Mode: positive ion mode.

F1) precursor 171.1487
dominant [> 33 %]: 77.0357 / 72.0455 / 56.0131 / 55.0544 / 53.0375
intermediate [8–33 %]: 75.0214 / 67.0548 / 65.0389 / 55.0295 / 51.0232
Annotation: Ion C9H19N2O+, likely [M+H]+ of C9H18N2O; structure open. Confidence 0.93. Elutes at 1.5 min.
Fragment ions: 51.0232 C4H3+; 53.0375 C4H5+; 55.0295 C2H3N2+; 55.0544 C4H7+; 56.0131 C2H2NO+; 65.0389 C5H5+; 67.0548 C5H7+; 72.0455 C3H6NO+ loss of C6H13N

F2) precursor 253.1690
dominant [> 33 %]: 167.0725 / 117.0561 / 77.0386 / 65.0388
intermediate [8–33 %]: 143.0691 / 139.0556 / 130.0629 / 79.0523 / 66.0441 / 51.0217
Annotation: The ion is C17H21N2+. Confidence 0.96. Elutes at 1.9 min.
Fragment ions: 51.0217 C4H3+; 65.0388 C5H5+; 77.0386 C6H5+; 79.0523 C6H7+

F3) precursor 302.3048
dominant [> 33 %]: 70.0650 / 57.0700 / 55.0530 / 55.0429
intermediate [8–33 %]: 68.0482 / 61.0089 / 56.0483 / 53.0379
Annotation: Ion C18H40NO2+, likely [M+H]+ of C18H39NO2; structure open. Class: Organonitrogen compounds. Confidence 0.93. Elutes at 2.2 min.
Fragment ions: 53.0379 C4H5+; 55.0530 C4H7+; 57.0700 C4H9+; 68.0482 C4H6N+; 70.0650 C4H8N+
Structure candidates for C18H39NO2 [M+H]+, most likely first: 2,2'-(Tetradecylimino)diethanol, CCCCCCCCCCCCCCN(CCO)CCO (0.10); not listed (0.90)

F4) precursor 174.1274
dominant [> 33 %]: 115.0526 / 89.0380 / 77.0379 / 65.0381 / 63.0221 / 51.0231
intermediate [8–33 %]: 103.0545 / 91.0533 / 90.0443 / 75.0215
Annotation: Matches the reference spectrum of 2,2,4-Trimethyl-1,2-dihydroquinoline. Formula C12H15N, ion [M+H]+, structure CC1=CC(C)(C)Nc2ccccc21. Belongs to Quinolines and derivatives. Elutes at 2.4 min.
Fragment ions: 51.0231 C4H3+; 63.0221 C5H3+; 65.0381 C5H5+; 77.0379 C6H5+ phenyl; 89.0380 C7H5+ loss of C5H11N; 91.0533 C7H7+ loss of C5H9N; 103.0545 C8H7+ loss of C4H9N; 115.0526 C9H7+ loss of C3H9N

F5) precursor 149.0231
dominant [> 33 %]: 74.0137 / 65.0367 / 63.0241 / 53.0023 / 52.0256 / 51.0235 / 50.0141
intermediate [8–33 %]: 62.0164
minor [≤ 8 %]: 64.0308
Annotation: The ion is C8H5O3+. Confidence 1.00. Elutes at 3.0 min.
Fragment ions: 51.0235 C4H3+ loss of C4H2O3; 53.0023 C3HO+ loss of C5H4O2; 63.0241 C5H3+ loss of C3H2O3

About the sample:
Organism: Antarctic bacteria
Instrument: Agilent QTOF
Medium: ISP4
Study: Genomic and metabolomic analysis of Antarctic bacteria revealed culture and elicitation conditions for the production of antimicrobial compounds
